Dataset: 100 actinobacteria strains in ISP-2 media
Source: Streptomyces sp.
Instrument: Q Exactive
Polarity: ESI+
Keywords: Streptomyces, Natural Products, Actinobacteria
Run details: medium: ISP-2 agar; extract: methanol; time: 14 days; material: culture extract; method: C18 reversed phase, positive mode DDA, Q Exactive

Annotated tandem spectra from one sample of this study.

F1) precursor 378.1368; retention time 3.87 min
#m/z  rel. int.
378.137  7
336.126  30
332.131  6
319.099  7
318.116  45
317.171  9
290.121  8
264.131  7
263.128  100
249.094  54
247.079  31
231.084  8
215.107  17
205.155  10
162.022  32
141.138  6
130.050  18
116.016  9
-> Tentative composition C19H24NO5S+. Likely class: Carboxylic acids and derivatives.
Peak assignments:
  m/z 116.016 C4H6NOS+
  m/z 130.050 C5H8NO3+
  m/z 162.022 C5H8NO3S+
  m/z 215.107 C14H15O2+ (C5H9NO3S lost)
  m/z 231.084 C14H15OS+ (C5H9NO4 lost)
  m/z 247.079 C14H15O2S+ (C5H9NO3 lost)
  m/z 249.094 C14H17O2S+ (C5H7NO3 lost)
  m/z 263.128 C15H19O4+ (C4H5NOS lost)
  m/z 290.121 C16H20NO2S+ (C3H4O3 lost)
  m/z 318.116 C17H20NO3S+ (C2H4O2 lost)
  m/z 319.099 C17H19O4S+ (C2H5NO lost)
  m/z 332.131 C18H22NO3S+ (CH2O2 lost)
  m/z 336.126 C17H22NO4S+ (C2H2O lost)
  m/z 378.137 C19H24NO5S+ (precursor)

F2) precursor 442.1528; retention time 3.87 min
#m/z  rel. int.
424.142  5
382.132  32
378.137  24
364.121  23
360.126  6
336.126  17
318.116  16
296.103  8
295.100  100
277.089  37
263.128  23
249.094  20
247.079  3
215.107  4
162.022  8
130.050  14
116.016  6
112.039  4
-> Likely formula C20H27NO8S ([M+H]+, ion C20H28NO8S+).
Peak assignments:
  m/z 112.039 C5H6NO2+
  m/z 116.016 C4H6NOS+
  m/z 130.050 C5H8NO3+
  m/z 162.022 C5H8NO3S+
  m/z 215.107 C14H15O2+
  m/z 249.094 C14H17O2S+ (C6H11NO6 lost)
  m/z 263.128 C15H19O4+ (C5H9NO4S lost)
  m/z 277.089 C15H17O3S+ (C5H11NO5 lost)
  m/z 295.100 C15H19O4S+ (C5H9NO4 lost)
  m/z 318.116 C17H20NO3S+ (C3H8O5 lost)
  m/z 336.126 C17H22NO4S+ (C3H6O4 lost)
  m/z 360.126 C19H22NO4S+ (CH6O4 lost)
  m/z 364.121 C18H22NO5S+ (C2H6O3 lost)
  m/z 378.137 C19H24NO5S+ (CH2O2 + H2O lost)
  m/z 382.132 C18H24NO6S+ (C2H4O2 lost)
  m/z 424.142 C20H26NO7S+ (H2O lost)
Candidates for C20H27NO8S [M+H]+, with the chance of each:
  CC(=O)NC(CSCC(=O)C12CC(C)(C)CC1C=C(C(=O)O)C2CC(=O)O)C(=O)O 49%
  not listed 51%

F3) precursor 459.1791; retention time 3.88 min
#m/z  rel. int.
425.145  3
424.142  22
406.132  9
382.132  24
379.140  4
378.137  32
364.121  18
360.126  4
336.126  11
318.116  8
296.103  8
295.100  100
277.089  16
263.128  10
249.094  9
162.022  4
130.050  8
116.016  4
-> Composition C20H31N2O8S+; not identified further. Another ion of the same compound would help confirm this.
Peak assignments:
  m/z 130.050 C5H8NO3+
  m/z 249.094 C14H17O2S+
  m/z 263.128 C15H19O4+ (C5H12N2O4S lost)
  m/z 277.089 C15H17O3S+ (C5H14N2O5 lost)
  m/z 295.100 C15H19O4S+ (C5H12N2O4 lost)
  m/z 318.116 C17H20NO3S+ (C3H11NO5 lost)
  m/z 336.126 C17H22NO4S+ (C3H9NO4 lost)
  m/z 364.121 C18H22NO5S+ (C2H9NO3 lost)
  m/z 378.137 C19H24NO5S+ (CH7NO3 lost)
  m/z 382.132 C18H24NO6S+ (C2H7NO2 lost)
  m/z 406.132 C20H24NO6S+ (2 H2O + NH3 lost)
  m/z 424.142 C20H26NO7S+ (H2O + NH3 lost)

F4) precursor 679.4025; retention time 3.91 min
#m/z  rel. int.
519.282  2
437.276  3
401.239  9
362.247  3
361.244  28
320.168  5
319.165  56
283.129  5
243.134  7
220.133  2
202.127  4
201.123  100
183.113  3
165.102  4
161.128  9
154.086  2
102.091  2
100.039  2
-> Likely formula C33H54N6O9 ([M+H]+, ion C33H55N6O9+). Likely class: Benzene and substituted derivatives.
Peak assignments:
  m/z 161.128 C7H17N2O2+
  m/z 201.123 C9H17N2O3+
  m/z 243.134 C11H19N2O4+
  m/z 283.129 C13H19N2O5+
  m/z 361.244 C16H33N4O5+
  m/z 401.239 C18H33N4O6+
Candidates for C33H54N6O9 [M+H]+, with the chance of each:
  CC(=O)N(O)CCCCCNC(=O)CCC(=O)N(O)CCCCCNC(=O)CCC(=O)N(O)CCCCCNC(=O)Cc1ccccc1 23%
  CC(=O)NCCCCCN(O)C(=O)CCC(=O)NCCCCCN(O)C(=O)CCC(=O)NCCCCCN(O)C(=O)Cc1ccccc1 (in silico) 3%
  not listed 74%

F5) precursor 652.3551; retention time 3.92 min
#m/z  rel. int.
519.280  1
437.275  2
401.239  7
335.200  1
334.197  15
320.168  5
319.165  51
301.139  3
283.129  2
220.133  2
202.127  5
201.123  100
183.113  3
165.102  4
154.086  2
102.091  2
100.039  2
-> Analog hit: MFO-1 | CC(=O)N(O)CCCCCNC(=O)CCC(=O)N(O)CCCCCNC(=O)CCC(=O)N(O)CCCCC(=O)O | [M+H]+ | delta +76.0313 | +C6H4. That gives C31H49N5O10 ([M+H]+). The scaffold is a hypothesis.
Peak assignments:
  m/z 100.039 C4H6NO2+
  m/z 102.091 C5H12NO+
  m/z 154.086 C8H12NO2+
  m/z 165.102 C9H13N2O+
  m/z 183.113 C9H15N2O2+
  m/z 201.123 C9H17N2O3+
  m/z 220.133 C13H18NO2+
  m/z 283.129 C13H19N2O5+
  m/z 301.139 C13H21N2O6+
  m/z 319.165 C17H23N2O4+
  m/z 334.197 C14H28N3O6+
  m/z 519.280 C26H39N4O7+ (C5H11NO3 lost)

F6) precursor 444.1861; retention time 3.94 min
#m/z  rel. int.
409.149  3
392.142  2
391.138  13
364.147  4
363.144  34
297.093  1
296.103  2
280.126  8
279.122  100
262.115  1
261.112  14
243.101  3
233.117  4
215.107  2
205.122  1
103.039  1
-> Likely formula C20H26O10 ([M+NH4]+, ion C20H30NO10+).
Peak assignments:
  m/z 261.112 C15H17O4+ (C5H13NO6 lost)
  m/z 279.122 C15H19O5+ (C5H11NO5 lost)
  m/z 363.144 C19H23O7+ (CH7NO3 lost)
  m/z 391.138 C20H23O8+ (2 H2O + NH3 lost)

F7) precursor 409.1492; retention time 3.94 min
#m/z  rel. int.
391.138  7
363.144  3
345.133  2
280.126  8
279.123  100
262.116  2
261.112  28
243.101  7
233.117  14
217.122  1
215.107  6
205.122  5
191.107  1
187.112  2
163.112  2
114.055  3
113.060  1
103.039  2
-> Likely formula C20H24O9 ([M+H]+, ion C20H25O9+). Likely class: Prenol lipids.
Peak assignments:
  m/z 205.122 C13H17O2+
  m/z 215.107 C14H15O2+ (C6H10O7 lost)
  m/z 233.117 C14H17O3+ (C6H8O6 lost)
  m/z 243.101 C15H15O3+ (C5H10O6 lost)
  m/z 261.112 C15H17O4+ (C5H8O5 lost)
  m/z 279.123 C15H19O5+ (C5H6O4 lost)
  m/z 391.138 C20H23O8+ (H2O lost)

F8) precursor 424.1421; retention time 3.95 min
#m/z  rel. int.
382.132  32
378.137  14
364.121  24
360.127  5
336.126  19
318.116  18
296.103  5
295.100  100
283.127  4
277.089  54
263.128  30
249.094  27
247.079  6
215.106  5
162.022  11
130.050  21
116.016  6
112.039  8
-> Likely formula C20H25NO7S ([M+H]+, ion C20H26NO7S+). Likely class: Carboxylic acids and derivatives.
Peak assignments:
  m/z 112.039 C5H6NO2+
  m/z 116.016 C4H6NOS+
  m/z 130.050 C5H8NO3+
  m/z 162.022 C5H8NO3S+
  m/z 215.106 C14H15O2+
  m/z 247.079 C14H15O2S+ (C6H11NO5 lost)
  m/z 249.094 C14H17O2S+ (C6H9NO5 lost)
  m/z 263.128 C15H19O4+ (C5H7NO3S lost)
  m/z 277.089 C15H17O3S+ (C5H9NO4 lost)
  m/z 295.100 C15H19O4S+ (C5H7NO3 lost)
  m/z 318.116 C17H20NO3S+ (C3H6O4 lost)
  m/z 336.126 C17H22NO4S+ (C3H4O3 lost)
  m/z 360.127 C19H22NO4S+ (CH2O2 + H2O lost)
  m/z 364.121 C18H22NO5S+ (C2H4O2 lost)
  m/z 378.137 C19H24NO5S+ (CH2O2 lost)
  m/z 382.132 C18H24NO6S+ (C2H2O lost)

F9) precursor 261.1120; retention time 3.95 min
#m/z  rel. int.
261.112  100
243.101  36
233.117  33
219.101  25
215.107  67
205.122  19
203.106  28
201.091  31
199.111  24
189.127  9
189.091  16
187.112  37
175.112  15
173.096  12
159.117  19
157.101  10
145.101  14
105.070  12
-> Composition C15H17O4+; not identified further. Possibly an in-source product of F7.
Peak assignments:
  m/z 105.070 C8H9+ (C7H8O4 lost)
  m/z 145.101 C11H13+ (C4H4O4 lost)
  m/z 157.101 C12H13+ (C3H4O4 lost)
  m/z 159.117 C12H15+ (C3H2O4 lost)
  m/z 173.096 C12H13O+ (C3H4O3 lost)
  m/z 175.112 C12H15O+ (C3H2O3 lost)
  m/z 187.112 C13H15O+ (C2H2O3 lost)
  m/z 189.091 C12H13O2+ (C3H4O2 lost)
  m/z 189.127 C13H17O+ (C2O3 lost)
  m/z 199.111 C14H15O+ (CH2O3 lost)
  m/z 201.091 C13H13O2+ (C2H4O2 lost)
  m/z 203.106 C13H15O2+ (C2H2O2 lost)
  m/z 205.122 C13H17O2+ (C2O2 lost)
  m/z 215.107 C14H15O2+ (CH2O2 lost)
  m/z 219.101 C13H15O3+ (C2H2O lost)
  m/z 233.117 C14H17O3+ (CO lost)
  m/z 243.101 C15H15O3+ (H2O lost)
  m/z 261.112 C15H17O4+ (precursor)

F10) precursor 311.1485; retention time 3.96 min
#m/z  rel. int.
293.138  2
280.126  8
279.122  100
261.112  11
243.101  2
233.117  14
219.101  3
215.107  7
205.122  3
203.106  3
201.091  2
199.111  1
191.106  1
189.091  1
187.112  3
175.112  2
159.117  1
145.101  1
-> Likely formula C16H22O6 ([M+H]+, ion C16H23O6+).
Peak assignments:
  m/z 215.107 C14H15O2+ (C2H8O4 lost)
  m/z 233.117 C14H17O3+ (C2H6O3 lost)
  m/z 261.112 C15H17O4+ (CH6O2 lost)
  m/z 279.122 C15H19O5+ (CH4O lost)
Candidates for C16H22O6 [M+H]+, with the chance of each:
  COC(=O)CC1C(C(=O)O)=CC2CC(C)(C)CC21C(=O)CO 19%
  not listed 81%

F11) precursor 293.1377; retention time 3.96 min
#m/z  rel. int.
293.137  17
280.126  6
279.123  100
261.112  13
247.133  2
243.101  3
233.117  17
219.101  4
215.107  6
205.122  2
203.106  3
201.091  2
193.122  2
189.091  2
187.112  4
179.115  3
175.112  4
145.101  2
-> Likely formula C16H20O5 ([M+H]+, ion C16H21O5+).
Peak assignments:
  m/z 187.112 C13H15O+ (C3H6O4 lost)
  m/z 215.107 C14H15O2+ (C2H6O3 lost)
  m/z 233.117 C14H17O3+ (C2H4O2 lost)
  m/z 261.112 C15H17O4+ (CH4O lost)
  m/z 279.123 C15H19O5+ (CH2 lost)
  m/z 293.137 C16H21O5+ (precursor)

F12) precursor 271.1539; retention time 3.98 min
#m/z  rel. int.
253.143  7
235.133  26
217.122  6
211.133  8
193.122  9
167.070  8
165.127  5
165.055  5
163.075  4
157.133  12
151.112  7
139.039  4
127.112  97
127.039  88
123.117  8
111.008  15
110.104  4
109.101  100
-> Composition C14H23O5+; not identified further.
Peak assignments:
  m/z 109.101 C8H13+ (C6H10O5 lost)
  m/z 111.008 C5H3O3+ (C9H20O2 lost)
  m/z 123.117 C9H15+ (C5H8O5 lost)
  m/z 127.039 C6H7O3+ (C8H16O2 lost)
  m/z 127.112 C8H15O+ (C6H8O4 lost)
  m/z 151.112 C10H15O+ (C4H8O4 lost)
  m/z 165.127 C11H17O+ (C3H6O4 lost)
  m/z 167.070 C9H11O3+ (C5H12O2 lost)
  m/z 193.122 C12H17O2+ (C2H6O3 lost)
  m/z 211.133 C12H19O3+ (C2H4O2 lost)
  m/z 217.122 C14H17O2+ (3 H2O lost)
  m/z 235.133 C14H19O3+ (2 H2O lost)
  m/z 253.143 C14H21O4+ (H2O lost)

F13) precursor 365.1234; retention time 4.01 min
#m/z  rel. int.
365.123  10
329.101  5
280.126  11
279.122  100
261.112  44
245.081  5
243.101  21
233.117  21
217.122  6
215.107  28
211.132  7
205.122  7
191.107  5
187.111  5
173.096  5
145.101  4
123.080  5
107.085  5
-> Tentative composition C18H21O8+.
Peak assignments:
  m/z 107.085 C8H11+
  m/z 145.101 C11H13+
  m/z 173.096 C12H13O+ (C6H8O7 lost)
  m/z 187.111 C13H15O+ (C5H6O7 lost)
  m/z 191.107 C12H15O2+ (C6H6O6 lost)
  m/z 205.122 C13H17O2+ (C5H4O6 lost)
  m/z 215.107 C14H15O2+ (C4H6O6 lost)
  m/z 217.122 C14H17O2+ (C4H4O6 lost)
  m/z 233.117 C14H17O3+ (C4H4O5 lost)
  m/z 243.101 C15H15O3+ (C3H6O5 lost)
  m/z 245.081 C14H13O4+ (C4H8O4 lost)
  m/z 261.112 C15H17O4+ (C3H4O4 lost)
  m/z 279.122 C15H19O5+ (C3H2O3 lost)
  m/z 329.101 C18H17O6+ (2 H2O lost)
  m/z 365.123 C18H21O8+ (precursor)

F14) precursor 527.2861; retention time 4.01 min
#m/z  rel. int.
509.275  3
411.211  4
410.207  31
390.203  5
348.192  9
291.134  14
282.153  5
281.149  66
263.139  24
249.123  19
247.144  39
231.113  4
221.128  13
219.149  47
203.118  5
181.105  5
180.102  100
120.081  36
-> Likely formula C28H38N4O6 ([M+H]+, ion C28H39N4O6+).
Peak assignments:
  m/z 120.081 C8H10N+
  m/z 180.102 C10H14NO2+
  m/z 203.118 C12H15N2O+
  m/z 219.149 C13H19N2O+
  m/z 221.128 C12H17N2O2+
  m/z 231.113 C13H15N2O2+
  m/z 247.144 C14H19N2O2+
  m/z 249.123 C13H17N2O3+
  m/z 263.139 C14H19N2O3+
  m/z 281.149 C14H21N2O4+
  m/z 291.134 C15H19N2O4+
  m/z 348.192 C18H26N3O4+ (C10H13NO2 lost)
  m/z 390.203 C20H28N3O5+ (C8H11NO lost)
  m/z 410.207 C23H28N3O4+ (C5H11NO2 lost)

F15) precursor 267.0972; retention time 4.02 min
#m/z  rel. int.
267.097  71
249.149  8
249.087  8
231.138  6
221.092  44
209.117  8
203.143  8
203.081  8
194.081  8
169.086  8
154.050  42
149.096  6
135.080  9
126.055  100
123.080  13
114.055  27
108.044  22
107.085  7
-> Composition C12H15N2O5+; not identified further. Likely class: Carboxylic acids and derivatives.
Peak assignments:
  m/z 107.085 C8H11+ (C4H4N2O5 lost)
  m/z 108.044 C6H6NO+ (C6H9NO4 lost)
  m/z 114.055 C5H8NO2+ (C7H7NO3 lost)
  m/z 126.055 C6H8NO2+ (C6H7NO3 lost)
  m/z 135.080 C9H11O+ (C3H4N2O4 lost)
  m/z 149.096 C10H13O+ (C2H2N2O4 lost)
  m/z 154.050 C7H8NO3+ (C5H7NO2 lost)
  m/z 169.086 C9H13O3+ (C3H2N2O2 lost)
  m/z 194.081 C10H12NO3+ (C2H3NO2 lost)
  m/z 203.081 C11H11N2O2+ (CH2O2 + H2O lost)
  m/z 221.092 C11H13N2O3+ (CH2O2 lost)
  m/z 249.087 C12H13N2O4+ (H2O lost)
  m/z 267.097 C12H15N2O5+ (precursor)

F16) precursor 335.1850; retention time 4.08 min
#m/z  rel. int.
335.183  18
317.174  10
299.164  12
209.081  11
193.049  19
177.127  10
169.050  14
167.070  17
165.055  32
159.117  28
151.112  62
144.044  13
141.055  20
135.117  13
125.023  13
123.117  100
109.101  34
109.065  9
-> Composition C19H27O5+; not identified further.
Peak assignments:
  m/z 109.065 C7H9O+
  m/z 109.101 C8H13+
  m/z 123.117 C9H15+
  m/z 125.023 C6H5O3+
  m/z 135.117 C10H15+
  m/z 141.055 C7H9O3+ (C12H18O2 lost)
  m/z 151.112 C10H15O+ (C9H12O4 lost)
  m/z 159.117 C12H15+ (C7H12O5 lost)
  m/z 165.055 C9H9O3+ (C10H18O2 lost)
  m/z 167.070 C9H11O3+ (C10H16O2 lost)
  m/z 169.050 C8H9O4+ (C11H18O lost)
  m/z 177.127 C12H17O+ (C7H10O4 lost)
  m/z 193.049 C10H9O4+ (C9H18O lost)
  m/z 209.081 C11H13O4+ (C8H14O lost)
  m/z 299.164 C19H23O3+ (2 H2O lost)
  m/z 317.174 C19H25O4+ (H2O lost)
  m/z 335.183 C19H27O5+ (precursor)

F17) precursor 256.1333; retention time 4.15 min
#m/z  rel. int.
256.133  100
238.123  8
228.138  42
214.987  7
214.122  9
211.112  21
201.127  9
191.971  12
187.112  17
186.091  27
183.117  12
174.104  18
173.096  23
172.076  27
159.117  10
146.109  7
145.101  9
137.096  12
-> Composition C16H18NO2+; not identified further.
Peak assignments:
  m/z 137.096 C9H13O+ (C7H5NO lost)
  m/z 145.101 C11H13+ (C5H5NO2 lost)
  m/z 146.109 C11H14+•
  m/z 159.117 C12H15+ (C4H3NO2 lost)
  m/z 172.076 C11H10NO+ (C5H8O lost)
  m/z 173.096 C12H13O+ (C4H5NO lost)
  m/z 174.104 C12H14O+•
  m/z 183.117 C14H15+ (C2H3NO2 lost)
  m/z 186.091 C12H12NO+ (C4H6O lost)
  m/z 187.112 C13H15O+ (C3H3NO lost)
  m/z 201.127 C14H17O+ (C2HNO lost)
  m/z 211.112 C15H15O+ (CH3NO lost)
  m/z 214.122 C14H16NO+ (C2H2O lost)
  m/z 228.138 C15H18NO+ (CO lost)
  m/z 238.123 C16H16NO+ (H2O lost)
  m/z 256.133 C16H18NO2+ (precursor)

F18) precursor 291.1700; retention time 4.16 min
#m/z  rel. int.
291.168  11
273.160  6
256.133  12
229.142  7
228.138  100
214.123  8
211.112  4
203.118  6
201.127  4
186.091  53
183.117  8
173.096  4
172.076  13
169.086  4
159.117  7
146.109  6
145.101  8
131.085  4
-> Composition C16H23N2O3+; not identified further.
Peak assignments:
  m/z 131.085 C10H11+ (C6H12N2O3 lost)
  m/z 145.101 C11H13+ (C5H10N2O3 lost)
  m/z 159.117 C12H15+ (C4H8N2O3 lost)
  m/z 172.076 C11H10NO+ (C5H13NO2 lost)
  m/z 173.096 C12H13O+ (C4H10N2O2 lost)
  m/z 183.117 C14H15+ (C2H8N2O3 lost)
  m/z 186.091 C12H12NO+ (C4H11NO2 lost)
  m/z 201.127 C14H17O+ (C2H6N2O2 lost)
  m/z 203.118 C12H15N2O+ (C4H8O2 lost)
  m/z 214.123 C14H16NO+ (C2H7NO2 lost)
  m/z 228.138 C15H18NO+ (CH5NO2 lost)
  m/z 256.133 C16H18NO2+ (H2O + NH3 lost)
  m/z 273.160 C16H21N2O2+ (H2O lost)
  m/z 291.168 C16H23N2O3+ (precursor)

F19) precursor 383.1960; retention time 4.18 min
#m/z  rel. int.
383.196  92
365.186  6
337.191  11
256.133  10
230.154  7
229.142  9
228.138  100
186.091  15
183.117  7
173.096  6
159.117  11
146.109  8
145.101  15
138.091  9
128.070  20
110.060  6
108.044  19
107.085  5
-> Composition C22H27N2O4+; not identified further.
Peak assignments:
  m/z 107.085 C8H11+
  m/z 108.044 C6H6NO+
  m/z 110.060 C6H8NO+
  m/z 128.070 C6H10NO2+
  m/z 138.091 C8H12NO+
  m/z 145.101 C11H13+
  m/z 159.117 C12H15+
  m/z 173.096 C12H13O+
  m/z 183.117 C14H15+
  m/z 186.091 C12H12NO+ (C10H15NO3 lost)
  m/z 228.138 C15H18NO+ (C7H9NO3 lost)
  m/z 230.154 C15H20NO+ (C7H7NO3 lost)
  m/z 256.133 C16H18NO2+ (C6H9NO2 lost)
  m/z 337.191 C21H25N2O2+ (CH2O2 lost)
  m/z 365.186 C22H25N2O3+ (H2O lost)
  m/z 383.196 C22H27N2O4+ (precursor)

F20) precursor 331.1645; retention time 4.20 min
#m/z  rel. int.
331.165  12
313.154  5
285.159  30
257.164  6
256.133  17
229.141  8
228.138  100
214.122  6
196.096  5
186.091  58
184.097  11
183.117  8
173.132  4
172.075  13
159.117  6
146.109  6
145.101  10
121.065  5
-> Composition C18H23N2O4+; not identified further.
Peak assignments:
  m/z 121.065 C8H9O+
  m/z 145.101 C11H13+ (C7H10N2O4 lost)
  m/z 159.117 C12H15+ (C6H8N2O4 lost)
  m/z 172.075 C11H10NO+ (C7H13NO3 lost)
  m/z 173.132 C13H17+ (C5H6N2O4 lost)
  m/z 183.117 C14H15+ (C4H8N2O4 lost)
  m/z 184.097 C9H14NO3+ (C9H9NO lost)
  m/z 186.091 C12H12NO+ (C6H11NO3 lost)
  m/z 196.096 C10H14NO3+ (C8H9NO lost)
  m/z 214.122 C14H16NO+ (C4H7NO3 lost)
  m/z 228.138 C15H18NO+ (C3H5NO3 lost)
  m/z 256.133 C16H18NO2+ (C2H5NO2 lost)
  m/z 257.164 C16H21N2O+ (C2H2O3 lost)
  m/z 285.159 C17H21N2O2+ (CH2O2 lost)
  m/z 313.154 C18H21N2O3+ (H2O lost)
  m/z 331.165 C18H23N2O4+ (precursor)

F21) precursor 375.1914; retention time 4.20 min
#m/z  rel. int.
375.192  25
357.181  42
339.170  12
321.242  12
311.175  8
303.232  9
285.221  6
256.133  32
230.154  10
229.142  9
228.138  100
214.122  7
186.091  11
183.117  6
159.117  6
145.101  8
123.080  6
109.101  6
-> Likely formula C20H26N2O5 ([M+H]+, ion C20H27N2O5+).
Peak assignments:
  m/z 109.101 C8H13+
  m/z 145.101 C11H13+
  m/z 159.117 C12H15+
  m/z 183.117 C14H15+ (C6H12N2O5 lost)
  m/z 186.091 C12H12NO+ (C8H15NO4 lost)
  m/z 214.122 C14H16NO+ (C6H11NO4 lost)
  m/z 228.138 C15H18NO+ (C5H9NO4 lost)
  m/z 230.154 C15H20NO+ (C5H7NO4 lost)
  m/z 256.133 C16H18NO2+ (C4H9NO3 lost)
  m/z 311.175 C19H23N2O2+ (CH2O2 + H2O lost)
  m/z 339.170 C20H23N2O3+ (2 H2O lost)
  m/z 357.181 C20H25N2O4+ (H2O lost)
  m/z 375.192 C20H27N2O5+ (precursor)

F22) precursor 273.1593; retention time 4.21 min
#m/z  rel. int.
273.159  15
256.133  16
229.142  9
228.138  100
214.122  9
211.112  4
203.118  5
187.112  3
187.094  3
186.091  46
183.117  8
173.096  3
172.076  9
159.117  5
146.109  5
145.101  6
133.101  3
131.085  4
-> Composition C16H21N2O2+; not identified further. Likely class: Fatty Acyls.
Peak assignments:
  m/z 145.101 C11H13+ (C5H8N2O2 lost)
  m/z 159.117 C12H15+ (C4H6N2O2 lost)
  m/z 172.076 C11H10NO+ (C5H11NO lost)
  m/z 183.117 C14H15+ (C2H6N2O2 lost)
  m/z 186.091 C12H12NO+ (C4H9NO lost)
  m/z 203.118 C12H15N2O+ (C4H6O lost)
  m/z 214.122 C14H16NO+ (C2H5NO lost)
  m/z 228.138 C15H18NO+ (CH3NO lost)
  m/z 256.133 C16H18NO2+ (NH3 lost)
  m/z 273.159 C16H21N2O2+ (precursor)

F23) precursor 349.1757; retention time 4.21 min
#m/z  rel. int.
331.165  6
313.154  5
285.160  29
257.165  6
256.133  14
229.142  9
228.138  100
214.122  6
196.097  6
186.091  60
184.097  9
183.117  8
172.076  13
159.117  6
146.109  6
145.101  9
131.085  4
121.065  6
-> Likely formula C18H24N2O5 ([M+H]+, ion C18H25N2O5+).
Peak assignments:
  m/z 121.065 C8H9O+
  m/z 131.085 C10H11+
  m/z 145.101 C11H13+
  m/z 159.117 C12H15+ (C6H10N2O5 lost)
  m/z 172.076 C11H10NO+ (C7H15NO4 lost)
  m/z 183.117 C14H15+ (C4H10N2O5 lost)
  m/z 184.097 C9H14NO3+ (C9H11NO2 lost)
  m/z 186.091 C12H12NO+ (C6H13NO4 lost)
  m/z 196.097 C10H14NO3+ (C8H11NO2 lost)
  m/z 214.122 C14H16NO+ (C4H9NO4 lost)
  m/z 228.138 C15H18NO+ (C3H7NO4 lost)
  m/z 256.133 C16H18NO2+ (C2H7NO3 lost)
  m/z 257.165 C16H21N2O+ (C2H4O4 lost)
  m/z 285.160 C17H21N2O2+ (CH2O2 + H2O lost)
  m/z 313.154 C18H21N2O3+ (2 H2O lost)
  m/z 331.165 C18H23N2O4+ (H2O lost)

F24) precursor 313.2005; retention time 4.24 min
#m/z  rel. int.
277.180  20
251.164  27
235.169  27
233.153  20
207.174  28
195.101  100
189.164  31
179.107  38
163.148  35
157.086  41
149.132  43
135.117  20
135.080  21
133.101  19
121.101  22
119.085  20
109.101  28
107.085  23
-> Tentative composition C17H29O5+.
Peak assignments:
  m/z 107.085 C8H11+
  m/z 109.101 C8H13+
  m/z 119.085 C9H11+ (C8H18O5 lost)
  m/z 121.101 C9H13+ (C8H16O5 lost)
  m/z 133.101 C10H13+ (C7H16O5 lost)
  m/z 135.080 C9H11O+ (C8H18O4 lost)
  m/z 135.117 C10H15+ (C7H14O5 lost)
  m/z 149.132 C11H17+ (C6H12O5 lost)
  m/z 157.086 C8H13O3+ (C9H16O2 lost)
  m/z 163.148 C12H19+ (C5H10O5 lost)
  m/z 179.107 C11H15O2+ (C6H14O3 lost)
  m/z 189.164 C14H21+ (C3H8O5 lost)
  m/z 195.101 C11H15O3+ (C6H14O2 lost)
  m/z 207.174 C14H23O+ (C3H6O4 lost)
  m/z 233.153 C15H21O2+ (C2H8O3 lost)
  m/z 235.169 C15H23O2+ (C2H6O3 lost)
  m/z 251.164 C15H23O3+ (C2H6O2 lost)
  m/z 277.180 C17H25O3+ (2 H2O lost)

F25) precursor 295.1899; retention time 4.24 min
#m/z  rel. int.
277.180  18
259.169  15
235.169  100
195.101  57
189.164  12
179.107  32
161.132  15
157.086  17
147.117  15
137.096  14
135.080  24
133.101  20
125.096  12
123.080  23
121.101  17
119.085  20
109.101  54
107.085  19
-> Composition C17H27O4+; not identified further.
Peak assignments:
  m/z 107.085 C8H11+ (C9H16O4 lost)
  m/z 109.101 C8H13+ (C9H14O4 lost)
  m/z 119.085 C9H11+ (C8H16O4 lost)
  m/z 121.101 C9H13+ (C8H14O4 lost)
  m/z 125.096 C8H13O+ (C9H14O3 lost)
  m/z 133.101 C10H13+ (C7H14O4 lost)
  m/z 135.080 C9H11O+ (C8H16O3 lost)
  m/z 137.096 C9H13O+ (C8H14O3 lost)
  m/z 147.117 C11H15+ (C6H12O4 lost)
  m/z 157.086 C8H13O3+ (C9H14O lost)
  m/z 161.132 C12H17+ (C5H10O4 lost)
  m/z 179.107 C11H15O2+ (C6H12O2 lost)
  m/z 189.164 C14H21+ (C3H6O4 lost)
  m/z 195.101 C11H15O3+ (C6H12O lost)
  m/z 235.169 C15H23O2+ (C2H4O2 lost)
  m/z 259.169 C17H23O2+ (2 H2O lost)
  m/z 277.180 C17H25O3+ (H2O lost)

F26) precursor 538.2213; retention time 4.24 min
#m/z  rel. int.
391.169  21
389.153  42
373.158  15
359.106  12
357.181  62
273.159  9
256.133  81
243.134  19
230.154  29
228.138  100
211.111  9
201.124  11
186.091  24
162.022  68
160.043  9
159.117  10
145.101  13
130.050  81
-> Likely formula C25H35N3O8S ([M+H]+, ion C25H36N3O8S+). Likely class: Carboxylic acids and derivatives.
Peak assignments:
  m/z 130.050 C5H8NO3+
  m/z 145.101 C11H13+
  m/z 159.117 C12H15+
  m/z 160.043 C6H10NO2S+
  m/z 162.022 C5H8NO3S+
  m/z 186.091 C12H12NO+
  m/z 201.124 C9H17N2O3+
  m/z 228.138 C15H18NO+
  m/z 230.154 C15H20NO+
  m/z 243.134 C11H19N2O4+
  m/z 273.159 C16H21N2O2+
  m/z 357.181 C20H25N2O4+ (C5H11NO4S lost)
  m/z 359.106 C18H19N2O4S+ (C7H17NO4 lost)
  m/z 373.158 C20H25N2O3S+ (C5H11NO5 lost)
  m/z 389.153 C20H25N2O4S+ (C5H11NO4 lost)
  m/z 391.169 C20H27N2O4S+ (C5H9NO4 lost)

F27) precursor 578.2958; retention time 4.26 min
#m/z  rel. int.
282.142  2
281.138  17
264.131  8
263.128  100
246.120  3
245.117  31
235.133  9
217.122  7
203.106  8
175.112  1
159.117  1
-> Likely formula C30H40O10 ([M+NH4]+, ion C30H44NO10+). Likely class: Prenol lipids.
Peak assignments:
  m/z 203.106 C13H15O2+
  m/z 217.122 C14H17O2+
  m/z 235.133 C14H19O3+
  m/z 245.117 C15H17O3+
  m/z 263.128 C15H19O4+
  m/z 281.138 C15H21O5+
Candidates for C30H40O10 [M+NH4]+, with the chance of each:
  aspergilloid A, CC(C)C1CCC2=C(C(=O)OC2)C1C=C(CO)C(=O)OCC1(O)CCC(C(C)C)C2C=C(C(=O)O)COC(=O)C21 43%
  Divirensol G, CC(C)C1CCC2=C(C(=O)OC2)C1C=C(CO)C(=O)OC12CCC(C(C)C)C(C=C(CO)C(=O)O)C1C(=O)OC2 22%
  CC(C)C1CCC(O)(COC(=O)C2=CC3C(C(C)C)CCC4(CO4)C3C(=O)OC2)C2C(=O)OCC(C(=O)O)=CC12 15%
  not listed 20%

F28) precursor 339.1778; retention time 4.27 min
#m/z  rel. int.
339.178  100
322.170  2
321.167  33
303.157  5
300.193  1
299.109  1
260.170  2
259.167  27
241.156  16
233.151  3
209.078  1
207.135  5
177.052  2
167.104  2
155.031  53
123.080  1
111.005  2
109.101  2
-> Likely formula C16H28O6 ([M+Na]+, ion C16H28NaO6+).
Peak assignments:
  m/z 155.031 C5H8NaO4+ (C11H20O2 lost)
  m/z 177.052 C8H10NaO3+ (C8H18O3 lost)
  m/z 207.135 C11H20NaO2+ (C5H8O4 lost)
  m/z 233.151 C13H22NaO2+ (C3H6O4 lost)
  m/z 259.167 C15H24NaO2+ (CH4O4 lost)
  m/z 321.167 C16H26NaO5+ (H2O lost)
  m/z 339.178 C16H28NaO6+ (precursor)
Candidates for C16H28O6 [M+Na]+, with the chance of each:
  CCCC(O)CC1CC(O)C=CC(O)C(O)C(C)(C)C(=O)O1 23%
  2,3,4,5-tetranor-thromboxane B1, CCCCCC(O)C=CC1OC(O)CC(O)C1CCC(=O)O 3%
  not listed 74%

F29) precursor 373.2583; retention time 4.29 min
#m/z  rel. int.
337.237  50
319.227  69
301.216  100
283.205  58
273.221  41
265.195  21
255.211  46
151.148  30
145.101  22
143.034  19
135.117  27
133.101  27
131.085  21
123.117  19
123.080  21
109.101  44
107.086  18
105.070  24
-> Likely formula C20H36O6 ([M+H]+, ion C20H37O6+).
Peak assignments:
  m/z 105.070 C8H9+
  m/z 107.086 C8H11+
  m/z 109.101 C8H13+
  m/z 123.117 C9H15+
  m/z 131.085 C10H11+
  m/z 133.101 C10H13+
  m/z 135.117 C10H15+
  m/z 143.034 C6H7O4+
  m/z 145.101 C11H13+
  m/z 151.148 C11H19+
  m/z 255.211 C19H27+ (CH10O6 lost)
  m/z 273.221 C19H29O+ (CH8O5 lost)
  m/z 283.205 C20H27O+ (H10O5 lost)
  m/z 301.216 C20H29O2+ (H8O4 lost)
  m/z 319.227 C20H31O3+ (3 H2O lost)
  m/z 337.237 C20H33O4+ (2 H2O lost)
